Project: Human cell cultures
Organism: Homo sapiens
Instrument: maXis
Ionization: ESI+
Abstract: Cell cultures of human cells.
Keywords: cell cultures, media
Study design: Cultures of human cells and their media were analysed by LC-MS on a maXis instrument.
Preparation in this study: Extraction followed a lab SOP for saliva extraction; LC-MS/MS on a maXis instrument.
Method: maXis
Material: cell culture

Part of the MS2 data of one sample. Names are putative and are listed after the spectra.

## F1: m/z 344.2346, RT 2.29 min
>33%: 327.2019 [C14H31O8+]
8-33%: 133.0861 [C6H13O3+ (piece *CCOCCOCCO)],328.2061
<8%: 142.0755,177.1099,178.1208,179.1127,239.1514 [C10H23O6+ (piece *OCCOCCOCCOCCOCCO)]
## F2: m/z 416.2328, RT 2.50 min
>33%: 216.1242 [C10H18NO4+],416.2288 [C20H34NO8+ (precursor)]
8-33%: 102.0940,123.1209,145.0517 [C6H9O4+],159.0703,164.9124,202.1084 [C9H16NO4+],215.7595,217.1211 [C14H17O2+],263.1458,329.0933
<8%: 296.0867,298.1836 [C19H24NO2+],365.9820
## F3: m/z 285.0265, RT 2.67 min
>33%: 156.0115 [C6H6NO2S+ (piece *S(=O)(=O)c1ccc(N)cc1)]
8-33%: 108.0460 [C6H6NO+],157.0139
<8%: 92.0507 [C6H6N+ (piece *c1ccc(N)cc1)]
## F4: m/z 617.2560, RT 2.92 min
>33%: 309.1267
8-33%: 174.0607 [C7H12NO2S+],310.1282
<8%: 263.1230
## F5: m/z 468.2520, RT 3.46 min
>33%: 173.0822 [C8H13O4+],217.1077 [C10H17O5+],433.2033
8-33%: 129.0542 [C6H9O3+],155.0723 [C8H11O3+],199.0967 [C10H15O4+],235.1191 [C10H19O6+],261.1363 [C12H21O6+],323.1718 [C14H27O8+],345.1544,389.1870,434.2038,451.2159 [C20H35O11+],452.2238
<8%: 99.0480,174.0845,217.0817,218.1108,261.1023,267.0222,309.1861,356.9476,363.0332,435.2518,452.9763,463.0099
## F6: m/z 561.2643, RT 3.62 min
>33%: 355.0626
8-33%: 261.0276,273.0946,275.1024
<8%: 181.0658,239.1300 [C13H19O4+],244.0942 [C15H12F2N+],253.1990,257.0911,269.0136,300.0522,311.0266,321.0602,323.0008,355.1207,356.0618,357.0446,359.0018,445.0134,526.4999
## F7: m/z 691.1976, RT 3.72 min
>33%: 357.0878
8-33%: 182.0255,198.0535,358.0926
<8%: 176.0718 [C10H10NO2+],313.1001,359.0890
## F8: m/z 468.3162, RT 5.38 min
>33%: 104.1094,184.0739 [C5H15NO4P+]
8-33%: 315.0844,450.2992 [C22H45NO6P+]
<8%: 125.0034,185.0790,285.2419 [C17H33O3+],333.0893
## F9: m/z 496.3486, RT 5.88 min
>33%: 184.0743 [C5H15NO4P+]
## F10: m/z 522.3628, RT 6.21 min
>33%: 184.0749,522.3554 [C26H53NO7P+ (precursor)]
8-33%: 104.1088 [C5H14NO+]
<8%: 258.1136,339.2878 [C21H39O3+],504.3463 [C26H51NO6P+]
## F11: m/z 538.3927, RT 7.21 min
>33%: 184.0732 [C5H15NO4P+],538.3853 [C27H57NO7P+ (precursor)]
8-33%: 152.0287
<8%: 85.0611,104.1081 [C5H14NO+],123.0568,125.0510,247.1389,260.0237,299.3103,299.9822,311.1763,382.2478,382.7435,384.7323,445.7238,452.2858,495.7568,495.8391,497.7624,501.2310,509.7683,520.3651,520.4048,530.6711,535.3669,536.2394,536.4366
## F12: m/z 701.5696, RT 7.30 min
>33%: 184.0734 [C5H15NO4P+]
<8%: 185.0746
## F13: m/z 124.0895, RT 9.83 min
>33%: 124.0888 [C6H10N3+ (precursor)]
<8%: 83.0599 [C4H7N2+],107.0650

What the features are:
F1 (344.2346): heptaethylene glycol, OCCOCCOCCOCCOCCOCCOCCO; C14H30O8, [M+NH4]+. No standard was run. Class: Organooxygen compounds.
Candidates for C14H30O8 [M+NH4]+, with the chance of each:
heptaethylene glycol, OCCOCCOCCOCCOCCOCCOCCO 94%
not listed 6%
F2 (416.2328): Ion C20H34NO8+, likely [M+H]+ of C20H33NO8; structure open.
Candidates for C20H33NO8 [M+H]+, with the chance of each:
COC(=O)CCC(=O)OCCN1C(C)(C)CC(OC(=O)CCC(=O)O)CC1(C)C (in silico) 17%
not listed 83%
F3 (285.0265): Sulfachloropyridazine, Nc1ccc(S(=O)(=O)Nc2ccc(Cl)nn2)cc1; C10H9ClN4O2S, [M+H]+. No standard was run. Class: Benzene and substituted derivatives.
Candidates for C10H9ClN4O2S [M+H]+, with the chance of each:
Sulfachloropyridazine, Nc1ccc(S(=O)(=O)Nc2ccc(Cl)nn2)cc1 90%
Sulfaclozine, Nc1ccc(S(=O)(=O)Nc2cncc(Cl)n2)cc1 4%
not listed 6%
F4 (617.2560): Composition C30H41N4O6S2+; not identified further. Class: Carboxylic acids and derivatives.
Candidates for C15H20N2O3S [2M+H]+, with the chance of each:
benzylpenilloic acid, CC1(C)SC(CNC(=O)Cc2ccccc2)NC1C(=O)O 30%
not listed 70%
F5 (468.2520): Ion C20H38NO11+, likely [M+NH4]+ of C20H34O11; structure open.
Candidates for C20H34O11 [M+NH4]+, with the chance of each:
O=C(O)CCCCC(=O)OCCOCCOCCOCCOC(=O)CCCCC(=O)O 7%
O=C(CCCCC(=O)OCCOCCOC(=O)CCCCC(=O)OCCO)OCCO (in silico) 5%
not listed 88%
F6 (561.2643): Best formula C33H34F2N2O4 as [M+H]+; not identified further.
F7 (691.1976): Composition C32H36N4NaO8S2+; not identified further.
Candidates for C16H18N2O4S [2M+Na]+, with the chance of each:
Penicillin G, CC1(C)SC2C(NC(=O)Cc3ccccc3)C(=O)N2C1C(=O)O 30%
not listed 70%
F8 (468.3162): Composition C22H47NO7P+; not identified further. Class: Glycerophospholipids.
F9 (496.3486): Composition C24H51NO7P+; not identified further. Class: Glycerophospholipids.
F10 (522.3628): Composition C26H53NO7P+; not identified further. Class: Glycerophospholipids.
F11 (538.3927): Lipid: LPC 19:0 (C27H56NO7P, [M+H]+). The spectrum gives chain length, not branching or attachment site.
F12 (701.5696): Ion C39H78N2O6P+, likely [M+H]+ of C39H77N2O6P; structure open.
F13 (124.0895): Composition C6H10N3+; not identified further.
